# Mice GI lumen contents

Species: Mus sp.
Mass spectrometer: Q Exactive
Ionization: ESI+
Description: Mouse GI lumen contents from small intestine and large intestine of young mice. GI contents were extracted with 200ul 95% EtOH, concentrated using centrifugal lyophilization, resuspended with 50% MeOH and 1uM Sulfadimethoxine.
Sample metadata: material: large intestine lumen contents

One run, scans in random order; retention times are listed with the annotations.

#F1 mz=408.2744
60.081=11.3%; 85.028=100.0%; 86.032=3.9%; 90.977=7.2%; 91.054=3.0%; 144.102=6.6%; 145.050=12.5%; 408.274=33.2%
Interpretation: Lipid: CAR 16:4;O (C23H37NO5, [M+H]+). Observed at 4.15 min.
Peak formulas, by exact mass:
- m/z 60.081 C3H10N+
- m/z 85.028 C4H5O2+
- m/z 144.102 C7H14NO2+
- m/z 145.050 C6H9O4+
- m/z 408.274 C23H38NO5+ precursor

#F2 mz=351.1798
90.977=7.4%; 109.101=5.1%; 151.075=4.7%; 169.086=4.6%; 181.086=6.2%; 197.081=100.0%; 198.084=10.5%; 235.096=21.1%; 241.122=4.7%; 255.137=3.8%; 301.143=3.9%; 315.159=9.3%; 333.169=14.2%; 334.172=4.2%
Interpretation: Likely formula C19H26O6 ([M+H]+, ion C19H27O6+). Estimated probability 0.81. Observed at 4.72 min.
Peak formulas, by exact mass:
- m/z 109.101 C8H13+
- m/z 151.075 C9H11O2+
- m/z 169.086 C9H13O3+
- m/z 181.086 C10H13O3+
- m/z 197.081 C10H13O4+
- m/z 235.096 C13H15O4+
- m/z 241.122 C16H17O2+
- m/z 315.159 C19H23O4+ loss of 2 H2O
- m/z 333.169 C19H25O5+ loss of H2O

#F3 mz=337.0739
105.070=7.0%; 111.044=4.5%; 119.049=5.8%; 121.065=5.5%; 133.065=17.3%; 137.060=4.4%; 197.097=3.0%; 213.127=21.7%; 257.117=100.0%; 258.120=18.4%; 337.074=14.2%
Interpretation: Best formula C16H16O6S as [M+H]+; not identified further. Observed at 4.15 min.
Peak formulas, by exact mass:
- m/z 105.070 C8H9+
- m/z 111.044 C6H7O2+
- m/z 119.049 C8H7O+
- m/z 121.065 C8H9O+
- m/z 133.065 C9H9O+
- m/z 137.060 C8H9O2+
- m/z 213.127 C15H17O+
- m/z 257.117 C16H17O3+ loss of SO3
- m/z 337.074 C16H17O6S+ precursor

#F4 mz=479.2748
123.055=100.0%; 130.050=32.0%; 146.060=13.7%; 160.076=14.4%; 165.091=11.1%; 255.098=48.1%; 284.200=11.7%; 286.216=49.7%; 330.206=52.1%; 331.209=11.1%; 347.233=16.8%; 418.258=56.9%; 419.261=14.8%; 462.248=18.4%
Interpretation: Ion formula C25H39N2O7+; adduct and structure open. Estimated probability 0.92. Observed at 4.07 min.
Peak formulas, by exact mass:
- m/z 123.055 C6H7N2O+
- m/z 130.050 C5H8NO3+
- m/z 146.060 C9H8NO+
- m/z 160.076 C10H10NO+
- m/z 165.091 C10H13O2+
- m/z 255.098 C11H15N2O5+
- m/z 284.200 C19H26NO+
- m/z 286.216 C19H28NO+
- m/z 330.206 C20H28NO3+
- m/z 347.233 C20H31N2O3+
- m/z 418.258 C24H36NO5+ loss of CH3NO2
- m/z 462.248 C25H36NO7+ loss of NH3

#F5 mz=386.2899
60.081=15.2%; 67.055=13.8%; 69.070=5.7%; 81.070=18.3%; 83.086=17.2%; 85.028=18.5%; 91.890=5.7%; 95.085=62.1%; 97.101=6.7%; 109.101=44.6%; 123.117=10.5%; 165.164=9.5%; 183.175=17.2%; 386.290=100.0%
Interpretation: Ion formula C21H40NO5+; adduct and structure open. Estimated probability 1.00. Observed at 4.34 min.
Peak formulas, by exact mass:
- m/z 60.081 C3H10N+
- m/z 67.055 C5H7+
- m/z 69.070 C5H9+
- m/z 81.070 C6H9+
- m/z 83.086 C6H11+
- m/z 85.028 C4H5O2+
- m/z 95.085 C7H11+
- m/z 97.101 C7H13+
- m/z 109.101 C8H13+
- m/z 123.117 C9H15+
- m/z 165.164 C12H21+
- m/z 183.175 C12H23O+
- m/z 386.290 C21H40NO5+ precursor

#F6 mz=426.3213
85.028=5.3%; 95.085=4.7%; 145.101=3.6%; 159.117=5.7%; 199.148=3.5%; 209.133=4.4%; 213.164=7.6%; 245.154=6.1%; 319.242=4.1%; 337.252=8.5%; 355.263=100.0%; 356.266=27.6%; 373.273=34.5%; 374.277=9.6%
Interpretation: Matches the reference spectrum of cholic acid. Formula C24H40O5, ion [M+NH4]+, structure OC(=O)CCC(C)C1CCC2C3C(O)CC4CC(O)CCC4(C)C3CC(O)C12C. (Lipids and lipid-like molecules / Steroids and steroid derivatives). Observed at 4.29 min.
Peak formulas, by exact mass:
- m/z 95.085 C7H11+
- m/z 145.101 C11H13+
- m/z 159.117 C12H15+
- m/z 199.148 C15H19+
- m/z 209.133 C16H17+
- m/z 213.164 C16H21+
- m/z 337.252 C24H33O+ loss of H11NO4
- m/z 355.263 C24H35O2+ loss of H9NO3
- m/z 373.273 C24H37O3+ loss of 2 H2O + NH3

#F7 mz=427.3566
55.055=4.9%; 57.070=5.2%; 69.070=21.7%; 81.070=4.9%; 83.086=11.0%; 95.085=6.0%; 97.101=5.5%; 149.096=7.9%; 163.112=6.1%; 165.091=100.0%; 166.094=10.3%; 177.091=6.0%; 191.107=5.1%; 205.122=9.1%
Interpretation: Ion formula C29H47O2+; adduct and structure open. Likely class: Prenol lipids. Estimated probability 0.99. Observed at 6.80 min.
Peak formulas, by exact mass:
- m/z 55.055 C4H7+
- m/z 57.070 C4H9+
- m/z 69.070 C5H9+
- m/z 81.070 C6H9+
- m/z 83.086 C6H11+
- m/z 95.085 C7H11+
- m/z 97.101 C7H13+
- m/z 149.096 C10H13O+
- m/z 163.112 C11H15O+
- m/z 165.091 C10H13O2+
- m/z 177.091 C11H13O2+
- m/z 191.107 C12H15O2+
- m/z 205.122 C13H17O2+

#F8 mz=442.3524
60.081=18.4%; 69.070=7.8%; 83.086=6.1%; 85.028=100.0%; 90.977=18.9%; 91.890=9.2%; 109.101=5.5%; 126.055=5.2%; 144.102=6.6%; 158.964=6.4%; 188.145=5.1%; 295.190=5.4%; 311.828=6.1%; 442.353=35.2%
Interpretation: Lipid: CAR 18:1;O (C25H47NO5, [M+H]+). Observed at 4.55 min.
Peak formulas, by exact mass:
- m/z 60.081 C3H10N+
- m/z 69.070 C5H9+
- m/z 83.086 C6H11+
- m/z 85.028 C4H5O2+
- m/z 109.101 C8H13+
- m/z 126.055 C6H8NO2+
- m/z 144.102 C7H14NO2+
- m/z 442.353 C25H48NO5+ precursor

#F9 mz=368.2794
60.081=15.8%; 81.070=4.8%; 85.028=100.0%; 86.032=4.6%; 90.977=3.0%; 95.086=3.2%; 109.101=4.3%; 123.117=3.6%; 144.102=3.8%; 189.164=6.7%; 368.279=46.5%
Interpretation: Fragments are those of a acylcarnitine. Mass fits CAR 14:2, C21H37NO4, as [M+H]+. Observed at 4.48 min.
Peak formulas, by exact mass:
- m/z 60.081 C3H10N+
- m/z 81.070 C6H9+
- m/z 85.028 C4H5O2+
- m/z 109.101 C8H13+
- m/z 189.164 C14H21+
- m/z 368.279 C21H38NO4+ precursor

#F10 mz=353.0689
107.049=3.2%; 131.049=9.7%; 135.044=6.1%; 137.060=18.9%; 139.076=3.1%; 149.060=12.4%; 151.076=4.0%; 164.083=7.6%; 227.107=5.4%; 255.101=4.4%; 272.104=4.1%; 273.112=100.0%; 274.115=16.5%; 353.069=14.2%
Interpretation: Likely formula C16H16O7S ([M+H]+, ion C16H17O7S+). Likely class: Stilbenes. Estimated probability 0.98. Observed at 4.17 min.
Peak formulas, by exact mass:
- m/z 131.049 C9H7O+
- m/z 135.044 C8H7O2+
- m/z 137.060 C8H9O2+
- m/z 149.060 C9H9O2+
- m/z 227.107 C15H15O2+
- m/z 255.101 C16H15O3+ loss of H2O4S
- m/z 273.112 C16H17O4+ loss of SO3
- m/z 353.069 C16H17O7S+ precursor

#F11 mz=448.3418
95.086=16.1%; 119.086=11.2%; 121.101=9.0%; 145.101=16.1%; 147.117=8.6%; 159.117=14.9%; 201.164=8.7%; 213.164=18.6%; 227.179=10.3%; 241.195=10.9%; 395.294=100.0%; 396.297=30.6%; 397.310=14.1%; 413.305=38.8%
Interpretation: Likely formula C27H42O4 ([M+NH4]+, ion C27H46NO4+). Likely class: Steroids and steroid derivatives. Estimated probability 0.95. Observed at 4.39 min.
Peak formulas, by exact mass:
- m/z 95.086 C7H11+
- m/z 119.086 C9H11+
- m/z 121.101 C9H13+
- m/z 145.101 C11H13+
- m/z 147.117 C11H15+
- m/z 159.117 C12H15+
- m/z 201.164 C15H21+
- m/z 213.164 C16H21+
- m/z 227.179 C17H23+
- m/z 241.195 C18H25+
- m/z 395.294 C27H39O2+ loss of 2 H2O + NH3
- m/z 413.305 C27H41O3+ loss of H2O + NH3

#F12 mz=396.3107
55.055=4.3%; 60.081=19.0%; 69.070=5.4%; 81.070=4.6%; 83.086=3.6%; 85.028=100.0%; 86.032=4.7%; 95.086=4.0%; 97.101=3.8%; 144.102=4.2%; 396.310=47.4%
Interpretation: Ion formula C23H42NO4+; adduct and structure open. Likely class: Fatty Acyls. Estimated probability 1.00. Observed at 4.86 min.
Peak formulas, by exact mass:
- m/z 55.055 C4H7+
- m/z 60.081 C3H10N+
- m/z 69.070 C5H9+
- m/z 81.070 C6H9+
- m/z 85.028 C4H5O2+
- m/z 95.086 C7H11+
- m/z 144.102 C7H14NO2+
- m/z 396.310 C23H42NO4+ precursor

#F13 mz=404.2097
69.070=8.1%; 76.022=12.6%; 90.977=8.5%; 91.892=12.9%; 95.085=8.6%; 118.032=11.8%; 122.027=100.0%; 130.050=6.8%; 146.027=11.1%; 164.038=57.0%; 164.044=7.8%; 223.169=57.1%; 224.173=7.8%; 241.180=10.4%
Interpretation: Likely formula C19H33NO6S ([M+H]+, ion C19H34NO6S+). Likely class: Carboxylic acids and derivatives. Estimated probability 0.92. Observed at 4.68 min.
Peak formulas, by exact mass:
- m/z 69.070 C5H9+
- m/z 76.022 C2H6NS+
- m/z 95.085 C7H11+
- m/z 118.032 C4H8NOS+
- m/z 122.027 C3H8NO2S+
- m/z 130.050 C5H8NO3+
- m/z 146.027 C5H8NO2S+
- m/z 164.038 C5H10NO3S+
- m/z 223.169 C14H23O2+
- m/z 241.180 C14H25O3+

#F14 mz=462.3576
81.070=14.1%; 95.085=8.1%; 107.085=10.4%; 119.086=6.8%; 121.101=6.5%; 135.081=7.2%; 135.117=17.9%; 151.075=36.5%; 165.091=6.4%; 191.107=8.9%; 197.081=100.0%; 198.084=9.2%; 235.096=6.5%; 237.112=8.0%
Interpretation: Best ion formula, uncertain: C28H48NO4+. Estimated probability 0.78. Observed at 5.88 min.
Peak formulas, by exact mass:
- m/z 81.070 C6H9+
- m/z 95.085 C7H11+
- m/z 107.085 C8H11+
- m/z 119.086 C9H11+
- m/z 121.101 C9H13+
- m/z 135.081 C9H11O+
- m/z 135.117 C10H15+
- m/z 151.075 C9H11O2+
- m/z 165.091 C10H13O2+
- m/z 191.107 C12H15O2+
- m/z 197.081 C10H13O4+
- m/z 235.096 C13H15O4+
- m/z 237.112 C13H17O4+

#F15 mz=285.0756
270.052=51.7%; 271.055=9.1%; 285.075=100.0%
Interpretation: Likely formula C16H12O5 ([M+H]+, ion C16H13O5+). Likely class: Flavonoids. Estimated probability 0.95. Observed at 3.88 min.
Possible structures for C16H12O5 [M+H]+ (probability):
- 29% wogonin, COc1c(O)cc(O)c2c(=O)cc(-c3ccccc3)oc12
- 7% Galangin 3-methyl ether, COc1c(-c2ccccc2)oc2cc(O)cc(O)c2c1=O
- 5% Oroxylin A, COc1c(O)cc2oc(-c3ccccc3)cc(=O)c2c1O
- 3% Acacetin, COc1ccc(-c2cc(=O)c3c(O)cc(O)cc3o2)cc1
- 56% other
Peak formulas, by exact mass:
- m/z 270.052 C15H10O5+•
- m/z 285.075 C16H13O5+ precursor

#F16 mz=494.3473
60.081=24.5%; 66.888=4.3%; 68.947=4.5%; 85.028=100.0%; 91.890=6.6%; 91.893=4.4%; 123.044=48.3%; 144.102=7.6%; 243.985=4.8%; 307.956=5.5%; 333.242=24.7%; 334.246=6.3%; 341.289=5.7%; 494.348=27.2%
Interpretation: Level 3: CAR 21:4;O2 | C28H47NO6 | [M+H]+. Observed at 4.46 min.
Peak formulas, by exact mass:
- m/z 60.081 C3H10N+
- m/z 85.028 C4H5O2+
- m/z 123.044 C7H7O2+
- m/z 144.102 C7H14NO2+
- m/z 333.242 C21H33O3+
- m/z 494.348 C28H48NO6+ precursor

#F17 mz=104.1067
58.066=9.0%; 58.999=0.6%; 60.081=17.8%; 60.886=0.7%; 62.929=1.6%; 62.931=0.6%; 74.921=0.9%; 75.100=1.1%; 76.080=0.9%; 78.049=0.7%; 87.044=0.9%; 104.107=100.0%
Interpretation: Ion formula C5H14NO+; adduct and structure open. Likely class: Organonitrogen compounds. Possibly formed in the source. Estimated probability 1.00. Observed at 5.28 min.
Peak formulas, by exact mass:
- m/z 58.066 C3H8N+ loss of C2H6O
- m/z 60.081 C3H10N+ loss of C2H4O
- m/z 104.107 C5H14NO+ precursor

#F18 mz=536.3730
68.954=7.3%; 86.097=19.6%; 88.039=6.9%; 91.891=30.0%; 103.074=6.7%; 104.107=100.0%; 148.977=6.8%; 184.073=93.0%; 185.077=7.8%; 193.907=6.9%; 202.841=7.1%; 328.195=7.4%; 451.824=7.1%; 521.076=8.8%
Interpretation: Fragments are those of a lysophosphatidylcholine. Mass fits LPC 19:1, C27H54NO7P, as [M+H]+. Observed at 5.67 min.
Peak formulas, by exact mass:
- m/z 86.097 C5H12N+
- m/z 88.039 C3H6NO2+
- m/z 104.107 C5H14NO+
- m/z 184.073 C5H15NO4P+

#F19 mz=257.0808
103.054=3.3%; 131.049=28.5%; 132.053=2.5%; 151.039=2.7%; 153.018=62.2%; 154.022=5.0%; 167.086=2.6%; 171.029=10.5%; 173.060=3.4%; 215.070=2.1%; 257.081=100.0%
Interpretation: Level 2: Pinocembrin | C15H12O4 | [M+H]+ | c1(O)cc(O)cc2c1C(=O)CC(c1ccccc1)O2. Class: Phenylpropanoids and polyketides / Flavonoids. Observed at 3.98 min.
Peak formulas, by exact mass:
- m/z 103.054 C8H7+
- m/z 131.049 C9H7O+
- m/z 151.039 C8H7O3+
- m/z 153.018 C7H5O4+
- m/z 173.060 C11H9O2+ loss of C4H4O2
- m/z 215.070 C13H11O3+ loss of C2H2O
- m/z 257.081 C15H13O4+ precursor

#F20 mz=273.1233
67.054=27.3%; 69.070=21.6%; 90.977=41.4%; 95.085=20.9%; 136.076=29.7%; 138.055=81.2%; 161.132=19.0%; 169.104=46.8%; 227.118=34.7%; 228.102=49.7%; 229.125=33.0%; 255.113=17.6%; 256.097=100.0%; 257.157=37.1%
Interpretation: Likely formula C15H16N2O3 ([M+H]+, ion C15H17N2O3+). Estimated probability 0.73. Observed at 3.86 min.
Peak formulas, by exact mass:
- m/z 67.054 C5H7+
- m/z 69.070 C5H9+
- m/z 95.085 C7H11+
- m/z 136.076 C8H10NO+
- m/z 138.055 C7H8NO2+
- m/z 161.132 C12H17+
- m/z 227.118 C14H15N2O+ loss of CH2O2
- m/z 228.102 C14H14NO2+ loss of CH3NO
- m/z 255.113 C15H15N2O2+ loss of H2O
- m/z 256.097 C15H14NO3+ loss of NH3

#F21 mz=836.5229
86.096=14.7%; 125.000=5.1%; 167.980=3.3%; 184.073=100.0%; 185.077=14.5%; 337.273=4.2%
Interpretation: Precursor ion composition C49H75NO8P+; no structure assigned. Observed at 6.86 min.
Peak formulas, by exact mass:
- m/z 86.096 C5H12N+
- m/z 125.000 C2H6O4P+
- m/z 184.073 C5H15NO4P+
- m/z 337.273 C21H37O3+

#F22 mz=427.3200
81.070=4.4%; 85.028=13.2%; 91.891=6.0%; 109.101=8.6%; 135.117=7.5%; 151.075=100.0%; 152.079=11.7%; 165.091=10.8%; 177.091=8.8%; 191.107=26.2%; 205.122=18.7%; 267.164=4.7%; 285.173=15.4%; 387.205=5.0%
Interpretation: Ion formula C28H43O3+; adduct and structure open. Likely class: Prenol lipids. Estimated probability 0.97. Observed at 5.86 min.
Possible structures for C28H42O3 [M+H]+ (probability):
- 23% 13'-Hydroxy-gamma-tocotrienol, CC(=CCCC(C)=CCCC(C)=CCCC1(C)CCc2cc(O)c(C)c(C)c2O1)CO
- 5% CC(C)=CCCC(C)=CCCC(C)=CCCC(C)(O)CCC1=CC(=O)C(C)=C(C)C1=O
- 4% CC(C)=CCCC(C)=CCCC(C)=CCCC1(C)CCc2c(C)c(OO)cc(C)c2O1
- 4% CC(C)=CCCC(C)=CCCC(C)=CCCC1(C)CCc2cc(OO)c(C)c(C)c2O1
- 64% other
Peak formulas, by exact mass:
- m/z 81.070 C6H9+
- m/z 85.028 C4H5O2+
- m/z 109.101 C8H13+
- m/z 135.117 C10H15+
- m/z 151.075 C9H11O2+
- m/z 165.091 C10H13O2+
- m/z 177.091 C11H13O2+
- m/z 191.107 C12H15O2+
- m/z 205.122 C13H17O2+

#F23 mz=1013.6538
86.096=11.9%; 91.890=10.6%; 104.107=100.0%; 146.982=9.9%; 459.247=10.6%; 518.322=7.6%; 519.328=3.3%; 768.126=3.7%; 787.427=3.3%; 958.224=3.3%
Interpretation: Ion formula C48H100N2NaO14P2+; adduct and structure open. Likely class: Glycerophospholipids. Estimated probability 0.99. Observed at 5.31 min.
Peak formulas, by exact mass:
- m/z 86.096 C5H12N+
- m/z 104.107 C5H14NO+
- m/z 146.982 C2H5NaO4P+
- m/z 518.322 C24H50NNaO7P+

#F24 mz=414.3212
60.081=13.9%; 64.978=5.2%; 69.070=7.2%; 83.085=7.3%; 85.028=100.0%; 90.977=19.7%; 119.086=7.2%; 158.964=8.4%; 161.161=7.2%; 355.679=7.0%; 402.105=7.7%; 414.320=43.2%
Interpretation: Lipid: CAR 16:1;O (C23H43NO5, [M+H]+). Observed at 4.21 min.
Peak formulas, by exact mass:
- m/z 60.081 C3H10N+
- m/z 69.070 C5H9+
- m/z 83.085 C6H11+
- m/z 85.028 C4H5O2+
- m/z 119.086 C9H11+
- m/z 414.320 C23H44NO5+ precursor

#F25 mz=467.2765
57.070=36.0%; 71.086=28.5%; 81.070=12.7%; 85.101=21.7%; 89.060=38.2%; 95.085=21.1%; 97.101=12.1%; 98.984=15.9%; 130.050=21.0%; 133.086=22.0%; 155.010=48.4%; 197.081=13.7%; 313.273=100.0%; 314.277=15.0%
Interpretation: Best ion formula, uncertain: C22H44O8P+. Estimated probability 0.68. Observed at 5.65 min.
Peak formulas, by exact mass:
- m/z 57.070 C4H9+
- m/z 71.086 C5H11+
- m/z 81.070 C6H9+
- m/z 85.101 C6H13+
- m/z 89.060 C4H9O2+
- m/z 95.085 C7H11+
- m/z 97.101 C7H13+
- m/z 98.984 H4O4P+
- m/z 133.086 C6H13O3+
- m/z 155.010 C3H8O5P+
- m/z 197.081 C10H13O4+
- m/z 313.273 C19H37O3+

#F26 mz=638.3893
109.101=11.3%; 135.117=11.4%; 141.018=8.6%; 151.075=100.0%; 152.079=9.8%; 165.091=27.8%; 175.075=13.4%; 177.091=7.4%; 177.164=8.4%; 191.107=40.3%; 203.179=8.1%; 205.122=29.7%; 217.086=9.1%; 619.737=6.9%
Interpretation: Likely formula C34H52O10 ([M+NH4]+, ion C34H56NO10+). Likely class: Prenol lipids. Estimated probability 0.94. Observed at 4.80 min.
Peak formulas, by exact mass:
- m/z 109.101 C8H13+
- m/z 135.117 C10H15+
- m/z 141.018 C6H5O4+
- m/z 151.075 C9H11O2+
- m/z 165.091 C10H13O2+
- m/z 175.075 C11H11O2+
- m/z 177.091 C11H13O2+
- m/z 177.164 C13H21+
- m/z 191.107 C12H15O2+
- m/z 203.179 C15H23+
- m/z 205.122 C13H17O2+
- m/z 217.086 C13H13O3+

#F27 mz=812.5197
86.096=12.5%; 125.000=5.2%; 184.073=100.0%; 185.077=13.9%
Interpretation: Formula only (level 4): ion C47H75NO8P+; adduct uncertain. Observed at 6.43 min.
Peak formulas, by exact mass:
- m/z 86.096 C5H12N+
- m/z 125.000 C2H6O4P+
- m/z 184.073 C5H15NO4P+

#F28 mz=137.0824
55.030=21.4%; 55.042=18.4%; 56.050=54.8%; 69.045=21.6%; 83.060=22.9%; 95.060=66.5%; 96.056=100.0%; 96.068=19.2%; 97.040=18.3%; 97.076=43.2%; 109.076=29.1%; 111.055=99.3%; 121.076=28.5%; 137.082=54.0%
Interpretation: Ion formula C6H9N4+; adduct and structure open. Estimated probability 0.96. Observed at 7.29 min.
Peak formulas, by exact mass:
- m/z 55.030 C2H3N2+ loss of C4H6N2
- m/z 56.050 C3H6N+ loss of C3H3N3
- m/z 69.045 C3H5N2+ loss of C3H4N2
- m/z 83.060 C4H7N2+ loss of C2H2N2
- m/z 95.060 C5H7N2+ loss of CH2N2
- m/z 96.056 C4H6N3+ loss of C2H3N
- m/z 97.076 C5H9N2+ loss of CN2
- m/z 137.082 C6H9N4+ precursor

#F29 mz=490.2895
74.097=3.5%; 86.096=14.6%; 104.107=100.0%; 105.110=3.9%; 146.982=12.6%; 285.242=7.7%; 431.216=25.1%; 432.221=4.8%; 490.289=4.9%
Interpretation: [M+Na]+ of LPC 14:0, C22H46NO7P; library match, given at the level the spectrum supports. Compound class: lysophosphatidylcholine. Observed at 4.80 min.
Peak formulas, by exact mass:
- m/z 86.096 C5H12N+
- m/z 104.107 C5H14NO+
- m/z 146.982 C2H5NaO4P+
- m/z 285.242 C17H33O3+
- m/z 431.216 C19H37NaO7P+ loss of C3H9N
- m/z 490.289 C22H46NNaO7P+ precursor
